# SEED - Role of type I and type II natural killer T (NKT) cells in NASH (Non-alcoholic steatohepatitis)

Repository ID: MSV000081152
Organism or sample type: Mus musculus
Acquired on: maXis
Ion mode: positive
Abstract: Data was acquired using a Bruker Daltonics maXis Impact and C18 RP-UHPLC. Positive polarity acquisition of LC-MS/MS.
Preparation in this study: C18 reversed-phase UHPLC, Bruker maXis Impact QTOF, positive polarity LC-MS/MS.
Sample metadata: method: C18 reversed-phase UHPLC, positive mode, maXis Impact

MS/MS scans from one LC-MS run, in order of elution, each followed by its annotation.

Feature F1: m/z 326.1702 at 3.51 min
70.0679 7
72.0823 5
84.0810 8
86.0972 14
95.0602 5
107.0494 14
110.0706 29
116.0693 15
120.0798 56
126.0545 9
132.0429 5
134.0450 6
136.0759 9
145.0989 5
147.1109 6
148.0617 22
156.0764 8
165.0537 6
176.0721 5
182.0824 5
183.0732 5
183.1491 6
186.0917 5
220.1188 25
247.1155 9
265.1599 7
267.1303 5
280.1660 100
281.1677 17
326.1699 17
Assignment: Composition C15H24N3O5+; not identified further. Confidence 0.99.
Annotated peaks: 326.1699: C15H24N3O5+ (precursor) | 280.1660: C14H22N3O3+ (loss of CH2O2) | 220.1188: C9H18NO5+ | 186.0917: C12H12NO+ | 183.1491: C10H19N2O+ | 165.0537: C9H9O3+ | 156.0764: C6H10N3O2+ | 147.1109: C6H15N2O2+ | 136.0759: C8H10NO+ | 134.0450: C4H8NO4+ | 132.0429: C8H6NO+ | 126.0545: C6H8NO2+ | 120.0798: C8H10N+ | 116.0693: C5H10NO2+ | 110.0706: C5H8N3+ | 107.0494: C7H7O+ | 95.0602: C5H7N2+ | 86.0972: C5H12N+ | 84.0810: C5H10N+

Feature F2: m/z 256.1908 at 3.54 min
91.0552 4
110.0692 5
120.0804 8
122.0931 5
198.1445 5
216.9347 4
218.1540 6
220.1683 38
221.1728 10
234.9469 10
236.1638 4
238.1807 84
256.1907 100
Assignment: Best ion formula, uncertain: C14H26NO3+. Confidence 0.64.
Annotated peaks: 256.1907: C14H26NO3+ (precursor) | 238.1807: C14H24NO2+ (loss of H2O) | 220.1683: C14H22NO+ (loss of 2 H2O) | 120.0804: C8H10N+ | 91.0552: C7H7+

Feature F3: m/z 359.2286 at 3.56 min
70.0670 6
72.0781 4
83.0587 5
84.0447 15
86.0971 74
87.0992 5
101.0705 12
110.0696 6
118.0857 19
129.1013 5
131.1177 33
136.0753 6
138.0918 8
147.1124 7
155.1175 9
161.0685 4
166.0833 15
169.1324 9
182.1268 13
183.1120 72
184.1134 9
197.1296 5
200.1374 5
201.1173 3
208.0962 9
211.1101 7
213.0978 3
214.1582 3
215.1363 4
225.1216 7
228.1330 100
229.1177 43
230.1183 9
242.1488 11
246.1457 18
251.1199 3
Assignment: C16H31N4O5+; most likely C16H30N4O5 as [M+H]+. No structure assigned. Class: Carboxylic acids and derivatives. Confidence 0.99.
Candidates for C16H30N4O5 [M+H]+, with the chance of each: Ile-Gln-Val, CCC(C)C(N)C(=O)NC(CCC(N)=O)C(=O)NC(C(=O)O)C(C)C (19%) | Leu-Gln-Val, CC(C)CC(N)C(=O)NC(CCC(N)=O)C(=O)NC(C(=O)O)C(C)C (9%) | none of these (72%)
Annotated peaks: 242.1488: C11H20N3O3+ | 229.1177: C10H17N2O4+ | 228.1330: C10H18N3O3+ | 225.1216: C11H17N2O3+ | 215.1363: C10H19N2O3+ | 200.1374: C9H18N3O2+ | 183.1120: C9H15N2O2+ | 182.1268: C9H16N3O+ | 169.1324: C9H17N2O+ | 155.1175: C8H15N2O+ | 147.1124: C6H15N2O2+ | 138.0918: C8H12NO+ | 136.0753: C8H10NO+ | 131.1177: C6H15N2O+ | 129.1013: C6H13N2O+ | 118.0857: C5H12NO2+ | 110.0696: C5H8N3+ | 101.0705: C4H9N2O+ | 86.0971: C5H12N+ | 84.0447: C4H6NO+ | 83.0587: C4H7N2+

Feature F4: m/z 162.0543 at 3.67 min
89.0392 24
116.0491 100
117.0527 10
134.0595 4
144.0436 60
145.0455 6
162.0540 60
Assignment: C9H8NO2+; most likely C9H7NO2 as [M+H]+. No structure assigned. Class: Quinolines and derivatives. Confidence 0.99.
Annotated peaks: 162.0540: C9H8NO2+ (precursor) | 144.0436: C9H6NO+ (loss of H2O) | 116.0491: C8H6N+ (loss of CH2O2) | 89.0392: C7H5+ (loss of C2H3NO2)

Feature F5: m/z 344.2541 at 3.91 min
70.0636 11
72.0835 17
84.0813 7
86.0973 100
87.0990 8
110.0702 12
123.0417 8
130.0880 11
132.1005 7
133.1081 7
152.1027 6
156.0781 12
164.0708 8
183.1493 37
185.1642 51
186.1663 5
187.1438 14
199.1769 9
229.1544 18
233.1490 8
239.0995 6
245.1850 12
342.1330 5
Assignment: C17H34N3O4+; most likely C17H33N3O4 as [M+H]+. No structure assigned. Confidence 0.95.
Annotated peaks: 245.1850: C12H25N2O3+ (loss of C5H9NO) | 233.1490: C10H21N2O4+ | 229.1544: C11H21N2O3+ | 187.1438: C9H19N2O2+ | 185.1642: C10H21N2O+ | 183.1493: C10H19N2O+ | 164.0708: C9H10NO2+ | 152.1027: C4H14N3O3+ | 132.1005: C6H14NO2+ | 110.0702: C5H8N3+ | 86.0973: C5H12N+ | 84.0813: C5H10N+ | 70.0636: C4H8N+

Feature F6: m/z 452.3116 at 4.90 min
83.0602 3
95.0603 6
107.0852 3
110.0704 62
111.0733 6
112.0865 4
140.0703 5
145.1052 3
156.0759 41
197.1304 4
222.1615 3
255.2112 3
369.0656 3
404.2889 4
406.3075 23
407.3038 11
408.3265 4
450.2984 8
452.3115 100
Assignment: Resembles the [M+H]+ spectrum of FA 18:2 amide of histidine (m/z 418.3064); the precursor differs by +H2O2. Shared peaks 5, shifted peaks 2. Formula C24H41N3O5, [M+H]+. Probably two hydroxyls across a double bond; the site is not known. The scaffold is a hypothesis.
Annotated peaks: 452.3115: C24H42N3O5+ (precursor) | 406.3075: C23H40N3O3+ (loss of CH2O2) | 156.0759: C6H10N3O2+ | 112.0865: C5H10N3+ | 110.0704: C5H8N3+ | 95.0603: C5H7N2+ | 83.0602: C4H7N2+

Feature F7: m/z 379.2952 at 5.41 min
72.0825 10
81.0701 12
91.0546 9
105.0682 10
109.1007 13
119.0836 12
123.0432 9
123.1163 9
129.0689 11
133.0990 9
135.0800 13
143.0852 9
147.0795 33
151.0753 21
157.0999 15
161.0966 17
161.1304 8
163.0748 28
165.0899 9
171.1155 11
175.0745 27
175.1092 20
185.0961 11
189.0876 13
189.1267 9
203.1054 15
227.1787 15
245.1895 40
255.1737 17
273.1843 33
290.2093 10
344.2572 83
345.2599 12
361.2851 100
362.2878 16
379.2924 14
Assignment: C22H39N2O3+; most likely C22H38N2O3 as [M+H]+. No structure assigned. Confidence 0.87.
Annotated peaks: 379.2924: C22H39N2O3+ (precursor) | 361.2851: C22H37N2O2+ (loss of H2O) | 344.2572: C22H34NO2+ (loss of H2O + NH3) | 290.2093: C18H28NO2+ (loss of C4H11NO) | 245.1895: C17H25O+ | 203.1054: C13H15O2+ | 189.1267: C13H17O+ | 185.0961: C13H13O+ | 175.0745: C11H11O2+ | 171.1155: C13H15+ | 165.0899: C10H13O2+ | 163.0748: C10H11O2+ | 161.1304: C12H17+ | 161.0966: C11H13O+ | 157.0999: C12H13+ | 151.0753: C9H11O2+ | 147.0795: C10H11O+ | 143.0852: C11H11+ | 135.0800: C9H11O+ | 129.0689: C10H9+ | 123.1163: C9H15+ | 123.0432: C7H7O2+ | 119.0836: C9H11+ | 109.1007: C8H13+ | 105.0682: C8H9+ | 91.0546: C7H7+ | 81.0701: C6H9+

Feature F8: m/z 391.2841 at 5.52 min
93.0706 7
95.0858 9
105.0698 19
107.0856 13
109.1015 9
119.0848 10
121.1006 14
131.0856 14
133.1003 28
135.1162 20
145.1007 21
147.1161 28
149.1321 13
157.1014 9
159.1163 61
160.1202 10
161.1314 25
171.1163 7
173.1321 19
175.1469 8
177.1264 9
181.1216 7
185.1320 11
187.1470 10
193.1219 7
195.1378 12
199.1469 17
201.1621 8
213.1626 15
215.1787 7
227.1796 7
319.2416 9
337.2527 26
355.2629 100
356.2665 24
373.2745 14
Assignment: Composition C24H39O4+; not identified further. Class: Steroids and steroid derivatives. Confidence 1.00.
Annotated peaks: 373.2745: C24H37O3+ (loss of H2O) | 355.2629: C24H35O2+ (loss of 2 H2O) | 337.2527: C24H33O+ (loss of 3 H2O) | 319.2416: C24H31+ (loss of H8O4) | 227.1796: C17H23+ | 215.1787: C16H23+ | 213.1626: C16H21+ | 201.1621: C15H21+ | 199.1469: C15H19+ | 195.1378: C12H19O2+ | 193.1219: C12H17O2+ | 187.1470: C14H19+ | 185.1320: C14H17+ | 181.1216: C11H17O2+ | 177.1264: C12H17O+ | 175.1469: C13H19+ | 173.1321: C13H17+ | 171.1163: C13H15+ | 161.1314: C12H17+ | 159.1163: C12H15+ | 157.1014: C12H13+ | 149.1321: C11H17+ | 147.1161: C11H15+ | 145.1007: C11H13+ | 135.1162: C10H15+ | 133.1003: C10H13+ | 131.0856: C10H11+ | 121.1006: C9H13+ | 119.0848: C9H11+ | 109.1015: C8H13+ | 107.0856: C8H11+ | 105.0698: C8H9+ | 95.0858: C7H11+ | 93.0706: C7H9+

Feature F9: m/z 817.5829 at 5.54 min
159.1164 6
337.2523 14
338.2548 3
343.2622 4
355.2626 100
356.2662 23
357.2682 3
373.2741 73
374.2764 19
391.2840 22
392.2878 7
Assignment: Composition C48H81O10+; not identified further. Class: Steroids and steroid derivatives. Confidence 1.00.
Candidates for C24H40O5 [2M+H]+, with the chance of each: cholic acid, CC(CCC(=O)O)C1CCC2C3C(O)CC4CC(O)CCC4(C)C3CC(O)C12C (30%) | none of these (70%)
Annotated peaks: 391.2840: C24H39O4+ | 373.2741: C24H37O3+ | 355.2626: C24H35O2+ | 337.2523: C24H33O+ | 159.1164: C12H15+

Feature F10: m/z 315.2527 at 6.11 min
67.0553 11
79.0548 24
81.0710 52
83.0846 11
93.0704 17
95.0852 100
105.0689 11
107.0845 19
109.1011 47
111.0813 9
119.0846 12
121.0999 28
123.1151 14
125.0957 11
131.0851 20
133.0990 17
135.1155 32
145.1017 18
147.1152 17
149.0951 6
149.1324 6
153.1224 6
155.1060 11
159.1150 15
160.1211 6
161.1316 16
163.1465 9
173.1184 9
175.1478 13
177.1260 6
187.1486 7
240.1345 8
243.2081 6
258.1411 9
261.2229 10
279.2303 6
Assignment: C18H35O4+; most likely C18H34O4 as [M+H]+. No structure assigned. Confidence 0.87.
Candidates for C18H34O4 [M+H]+, with the chance of each: 18-hydroxy-(9,10)-epoxy-octadecanoate, O=C(O)CCCCCCCC1OC1CCCCCCCCO (11%) | none of these (89%)
Annotated peaks: 279.2303: C18H31O2+ (loss of 2 H2O) | 243.2081: C18H27+ (loss of H8O4) | 163.1465: C12H19+ | 161.1316: C12H17+ | 159.1150: C12H15+ | 155.1060: C9H15O2+ | 149.1324: C11H17+ | 149.0951: C10H13O+ | 147.1152: C11H15+ | 145.1017: C11H13+ | 135.1155: C10H15+ | 131.0851: C10H11+ | 125.0957: C8H13O+ | 123.1151: C9H15+ | 121.0999: C9H13+ | 119.0846: C9H11+ | 111.0813: C7H11O+ | 109.1011: C8H13+ | 107.0845: C8H11+ | 105.0689: C8H9+ | 95.0852: C7H11+ | 93.0704: C7H9+ | 83.0846: C6H11+ | 81.0710: C6H9+ | 79.0548: C6H7+ | 67.0553: C5H7+

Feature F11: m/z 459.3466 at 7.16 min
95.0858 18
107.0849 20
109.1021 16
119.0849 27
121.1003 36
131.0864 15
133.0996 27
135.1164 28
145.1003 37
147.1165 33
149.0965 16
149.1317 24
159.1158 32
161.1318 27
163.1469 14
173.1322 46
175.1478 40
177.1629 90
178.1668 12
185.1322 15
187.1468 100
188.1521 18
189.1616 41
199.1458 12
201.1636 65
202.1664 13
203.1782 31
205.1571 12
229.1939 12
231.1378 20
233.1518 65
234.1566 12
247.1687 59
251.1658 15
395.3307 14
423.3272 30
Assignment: C29H47O4+; most likely C29H46O4 as [M+H]+. No structure assigned. Class: Prenol lipids. Confidence 0.99.
Annotated peaks: 423.3272: C29H43O2+ (loss of 2 H2O) | 395.3307: C28H43O+ (loss of CH2O2 + H2O) | 247.1687: C16H23O2+ | 233.1518: C15H21O2+ | 231.1378: C15H19O2+ | 229.1939: C17H25+ | 205.1571: C14H21O+ | 203.1782: C15H23+ | 201.1636: C15H21+ | 199.1458: C15H19+ | 189.1616: C14H21+ | 187.1468: C14H19+ | 185.1322: C14H17+ | 177.1629: C13H21+ | 175.1478: C13H19+ | 173.1322: C13H17+ | 163.1469: C12H19+ | 161.1318: C12H17+ | 159.1158: C12H15+ | 149.1317: C11H17+ | 149.0965: C10H13O+ | 147.1165: C11H15+ | 145.1003: C11H13+ | 135.1164: C10H15+ | 133.0996: C10H13+ | 131.0864: C10H11+ | 121.1003: C9H13+ | 119.0849: C9H11+ | 109.1021: C8H13+ | 107.0849: C8H11+ | 95.0858: C7H11+

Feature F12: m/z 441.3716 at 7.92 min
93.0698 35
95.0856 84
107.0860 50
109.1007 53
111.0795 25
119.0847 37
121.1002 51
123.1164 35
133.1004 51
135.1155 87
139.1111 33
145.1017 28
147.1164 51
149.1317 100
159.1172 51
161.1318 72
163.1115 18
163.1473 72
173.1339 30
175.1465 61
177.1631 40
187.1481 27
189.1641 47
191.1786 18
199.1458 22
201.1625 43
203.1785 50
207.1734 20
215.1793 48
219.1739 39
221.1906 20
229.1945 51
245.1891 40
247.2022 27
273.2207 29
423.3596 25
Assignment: Composition C30H49O2+; not identified further. Class: Prenol lipids. Confidence 1.00.
Annotated peaks: 423.3596: C30H47O+ (loss of H2O) | 273.2207: C19H29O+ | 245.1891: C17H25O+ | 229.1945: C17H25+ | 221.1906: C15H25O+ | 219.1739: C15H23O+ | 215.1793: C16H23+ | 207.1734: C14H23O+ | 203.1785: C15H23+ | 201.1625: C15H21+ | 199.1458: C15H19+ | 191.1786: C14H23+ | 189.1641: C14H21+ | 187.1481: C14H19+ | 177.1631: C13H21+ | 175.1465: C13H19+ | 163.1473: C12H19+ | 163.1115: C11H15O+ | 161.1318: C12H17+ | 159.1172: C12H15+ | 149.1317: C11H17+ | 147.1164: C11H15+ | 145.1017: C11H13+ | 139.1111: C9H15O+ | 135.1155: C10H15+ | 133.1004: C10H13+ | 123.1164: C9H15+ | 121.1002: C9H13+ | 119.0847: C9H11+ | 111.0795: C7H11O+ | 109.1007: C8H13+ | 107.0860: C8H11+ | 95.0856: C7H11+ | 93.0698: C7H9+

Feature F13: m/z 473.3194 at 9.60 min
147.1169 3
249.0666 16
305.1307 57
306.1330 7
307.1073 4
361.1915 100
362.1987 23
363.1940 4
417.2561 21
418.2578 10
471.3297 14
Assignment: C29H46O3P+; most likely C29H45O3P as [M+H]+. No structure assigned. Class: Benzene and substituted derivatives. Confidence 0.94.
Candidates for C29H45O3P [M+H]+, with the chance of each: CC(C)(C)c1ccc(OP(C)(=O)Oc2ccc(C(C)(C)C)cc2C(C)(C)C)c(C(C)(C)C)c1 (25%) | bis(2,4-ditert-butylphenyl) methyl phosphite, COP(Oc1ccc(C(C)(C)C)cc1C(C)(C)C)Oc1ccc(C(C)(C)C)cc1C(C)(C)C (14%) | Cc1cc(C(C)(C)C)c(OP(O)Oc2ccc(C(C)(C)C)cc2C(C)(C)C)c(C(C)(C)C)c1 (11%) | none of these (50%)
Annotated peaks: 417.2561: C25H38O3P+ (loss of C4H8) | 361.1915: C21H30O3P+ | 305.1307: C17H22O3P+

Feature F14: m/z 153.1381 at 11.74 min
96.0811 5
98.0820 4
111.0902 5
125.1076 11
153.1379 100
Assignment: Composition C9H17N2+; not identified further. Class: Azepanes. Confidence 1.00.
Annotated peaks: 153.1379: C9H17N2+ (precursor) | 125.1076: C7H13N2+ (loss of C2H4) | 111.0902: C6H11N2+ (loss of C3H6) | 96.0811: C6H10N+ (loss of C3H7N)
